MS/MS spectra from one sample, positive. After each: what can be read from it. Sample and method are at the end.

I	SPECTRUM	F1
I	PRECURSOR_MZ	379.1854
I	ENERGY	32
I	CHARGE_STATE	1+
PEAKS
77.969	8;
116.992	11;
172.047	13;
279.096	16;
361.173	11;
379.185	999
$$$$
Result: No annotation. It comes off at 13.0 min.

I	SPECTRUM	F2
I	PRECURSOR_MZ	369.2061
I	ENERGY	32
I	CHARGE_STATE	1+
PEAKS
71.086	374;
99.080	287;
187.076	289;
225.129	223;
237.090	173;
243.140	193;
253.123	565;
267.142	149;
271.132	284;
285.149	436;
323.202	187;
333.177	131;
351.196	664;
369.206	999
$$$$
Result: Ion formula C23H29O4+; adduct and structure open. Confidence 0.99. It comes off at 13.0 min.
Annotated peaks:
  m/z 369.206 precursor
  m/z 351.196 C23H27O3+ (H2O lost)
  m/z 323.202 C22H27O2+ (CH2O2 lost)
  m/z 285.149 C18H21O3+ (C5H8O lost)
  m/z 253.123 C17H17O2+ (C6H12O2 lost)
  m/z 187.076 C12H11O2+ (C11H18O2 lost)
  m/z 99.080 C6H11O+
  m/z 71.086 C5H11+

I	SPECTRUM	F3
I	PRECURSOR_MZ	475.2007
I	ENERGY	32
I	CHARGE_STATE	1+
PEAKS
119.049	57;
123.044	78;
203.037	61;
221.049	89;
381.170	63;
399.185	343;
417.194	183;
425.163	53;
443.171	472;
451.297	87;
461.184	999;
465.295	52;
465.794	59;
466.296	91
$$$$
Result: Unknown. It comes off at 13.0 min.

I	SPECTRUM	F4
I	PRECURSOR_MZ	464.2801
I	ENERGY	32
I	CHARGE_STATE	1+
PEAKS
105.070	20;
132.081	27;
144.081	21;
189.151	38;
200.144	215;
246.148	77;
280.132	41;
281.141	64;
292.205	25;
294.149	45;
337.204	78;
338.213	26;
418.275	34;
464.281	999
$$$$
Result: C29H38NO4+; most likely C29H37NO4 as [M+H]+. No structure assigned. Confidence 0.88. It comes off at 13.1 min.
Annotated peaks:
  m/z 464.281 precursor
  m/z 418.275 C28H36NO2+ (CH2O2 lost)
  m/z 337.204 C22H27NO2+•
  m/z 294.149 C19H20NO2+ (C10H18O2 lost)
  m/z 292.205 C21H26N+ (C8H12O4 lost)
  m/z 281.141 C18H19NO2+•
  m/z 246.148 C15H20NO2+
  m/z 200.144 C14H18N+
  m/z 189.151 C13H19N+•
  m/z 144.081 C10H10N+
  m/z 132.081 C9H10N+
  m/z 105.070 C8H9+

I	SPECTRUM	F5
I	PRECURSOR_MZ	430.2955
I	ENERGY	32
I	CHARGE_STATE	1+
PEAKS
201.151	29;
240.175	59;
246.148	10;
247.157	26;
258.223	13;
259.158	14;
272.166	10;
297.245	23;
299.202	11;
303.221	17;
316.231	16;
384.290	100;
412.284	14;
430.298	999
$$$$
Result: Ion formula C26H40NO4+; adduct and structure open. Confidence 0.97. It comes off at 13.1 min.
Annotated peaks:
  m/z 430.298 precursor
  m/z 412.284 C26H38NO3+ (H2O lost)
  m/z 384.290 C25H38NO2+ (CH2O2 lost)
  m/z 299.202 C20H27O2+ (C6H13NO2 lost)
  m/z 297.245 C21H31N+•
  m/z 247.157 C15H21NO2+•
  m/z 246.148 C15H20NO2+ (C11H20O2 lost)
  m/z 240.175 C17H22N+ (C9H18O4 lost)
  m/z 201.151 C14H19N+•

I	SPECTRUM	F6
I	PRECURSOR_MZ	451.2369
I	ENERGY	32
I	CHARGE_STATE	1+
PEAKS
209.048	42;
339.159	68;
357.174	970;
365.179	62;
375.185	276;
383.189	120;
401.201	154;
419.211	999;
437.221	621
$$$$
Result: No confident match or formula. It comes off at 13.1 min.

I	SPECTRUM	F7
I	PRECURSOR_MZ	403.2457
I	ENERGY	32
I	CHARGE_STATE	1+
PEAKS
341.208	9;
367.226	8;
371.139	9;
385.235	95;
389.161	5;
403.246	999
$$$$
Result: C22H36NaO5+; most likely C22H36O5 as [M+Na]+. No structure assigned. Class: Fatty Acyls. Confidence 0.97. It comes off at 13.1 min.
Annotated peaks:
  m/z 403.246 precursor
  m/z 385.235 C22H34NaO4+ (H2O lost)
  m/z 341.208 C20H30NaO3+ (C2H6O2 lost)
Possible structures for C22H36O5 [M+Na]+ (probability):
  Limaprost, CCCCC(C)CC(O)C=CC1C(O)CC(=O)C1CCCCC=CC(=O)O: 0.30
  16,16-dimethyl Prostaglandin E2, CCCCC(C)(C)C(O)C=CC1C(O)CC(=O)C1CC=CCCCC(=O)O: 0.12
  1a,1b-dihomo-PGE2 (LMFA03010155), CCCCCC(O)C=CC1C(O)CC(=O)C1CC=CCCCCCC(=O)O: 0.09
  20-ethyl Prostaglandin E2, CCCCCCCC(O)C=CC1C(O)CC(=O)C1CC=CCCCC(=O)O: 0.04
  something else: 0.45

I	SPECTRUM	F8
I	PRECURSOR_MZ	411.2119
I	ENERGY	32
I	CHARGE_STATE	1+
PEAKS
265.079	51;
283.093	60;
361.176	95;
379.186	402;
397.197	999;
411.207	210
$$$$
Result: Unassigned. It comes off at 13.0 min.

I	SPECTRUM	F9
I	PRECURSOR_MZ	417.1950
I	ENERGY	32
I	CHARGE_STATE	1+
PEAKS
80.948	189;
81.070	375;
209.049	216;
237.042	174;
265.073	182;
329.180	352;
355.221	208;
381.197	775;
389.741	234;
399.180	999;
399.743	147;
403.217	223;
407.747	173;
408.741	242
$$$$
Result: Unknown. It comes off at 13.0 min.

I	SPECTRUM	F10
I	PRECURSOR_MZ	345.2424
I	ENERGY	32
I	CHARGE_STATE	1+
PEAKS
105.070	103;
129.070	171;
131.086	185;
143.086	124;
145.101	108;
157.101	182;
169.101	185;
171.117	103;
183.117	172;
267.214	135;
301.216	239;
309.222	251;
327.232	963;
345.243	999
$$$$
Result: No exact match. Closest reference: PGB1, CCCCCC(O)C=CC1=C(CCCCCCC(=O)O)C(=O)CC1 ([M+H-H2O]+ 319.2268), shifted by +26.0157 (+C2H2). (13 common, 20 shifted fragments) Ion formula C22H33O3+. Reads as C2H2 more (two carbons and a double bond). The scaffold is a hypothesis. It comes off at 13.1 min.
Annotated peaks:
  m/z 345.243 precursor
  m/z 327.232 C22H31O2+ (H2O lost)
  m/z 309.222 C22H29O+ (2 H2O lost)
  m/z 301.216 C20H29O2+ (C2H4O lost)
  m/z 183.117 C14H15+ (C8H18O3 lost)
  m/z 171.117 C13H15+ (C9H18O3 lost)
  m/z 169.101 C13H13+ (C9H20O3 lost)
  m/z 157.101 C12H13+ (C10H20O3 lost)
  m/z 145.101 C11H13+
  m/z 143.086 C11H11+
  m/z 131.086 C10H11+
  m/z 129.070 C10H9+
  m/z 105.070 C8H9+

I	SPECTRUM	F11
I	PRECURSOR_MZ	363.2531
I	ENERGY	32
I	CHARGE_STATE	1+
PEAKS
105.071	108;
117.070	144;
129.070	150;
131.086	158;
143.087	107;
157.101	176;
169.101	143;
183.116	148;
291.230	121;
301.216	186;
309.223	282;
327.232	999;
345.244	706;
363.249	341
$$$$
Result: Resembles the [M+H-H2O]+ spectrum of dinoprost (CCCCCC(O)C=CC1C(O)CC(O)C1CC=CCCCC(=O)O, m/z 337.2373); the precursor differs by +C2H2. 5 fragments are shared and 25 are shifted. Ion formula C22H35O4+. The scaffold is a hypothesis. It comes off at 13.1 min.
Annotated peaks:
  m/z 345.244 C22H33O3+ (H2O lost)
  m/z 327.232 C22H31O2+ (2 H2O lost)
  m/z 301.216 C20H29O2+ (C2H6O2 lost)
  m/z 183.116 C14H15+ (C8H20O4 lost)
  m/z 169.101 C13H13+ (C9H22O4 lost)
  m/z 157.101 C12H13+
  m/z 131.086 C10H11+
  m/z 129.070 C10H9+
  m/z 117.070 C9H9+
  m/z 105.071 C8H9+

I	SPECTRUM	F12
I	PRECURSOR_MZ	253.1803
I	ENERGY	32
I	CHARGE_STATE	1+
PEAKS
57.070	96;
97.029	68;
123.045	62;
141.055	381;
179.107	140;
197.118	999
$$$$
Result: C15H25O3+; most likely C15H24O3 as [M+H]+. No structure assigned. Confidence 0.95. It comes off at 13.1 min.
Annotated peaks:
  m/z 197.118 C11H17O3+ (C4H8 lost)
  m/z 179.107 C11H15O2+ (C4H10O lost)
  m/z 141.055 C7H9O3+ (C8H16 lost)
  m/z 123.045 C7H7O2+ (C8H18O lost)
  m/z 97.029 C5H5O2+ (C10H20O lost)
  m/z 57.070 C4H9+ (C11H16O3 lost)
Possible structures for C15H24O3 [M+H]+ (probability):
  5,7-ditert-butyl-8-oxabicyclo[3.2.1]octane-3,6-dione, CC(C)(C)C1C(=O)C2(C(C)(C)C)CC(=O)CC1O2: 0.09
  CC(C)(C)CC(=O)C=CC=CC(=O)OC(C)(C)C (in silico): 0.04
  something else: 0.87

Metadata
Sample origin: Homo sapiens
Acquired on: Thermo Q Exactive HF-X Orbitrap
Birth outcome: Not-live birth
Material: seminal plasma
Clinical group: low semen quality
This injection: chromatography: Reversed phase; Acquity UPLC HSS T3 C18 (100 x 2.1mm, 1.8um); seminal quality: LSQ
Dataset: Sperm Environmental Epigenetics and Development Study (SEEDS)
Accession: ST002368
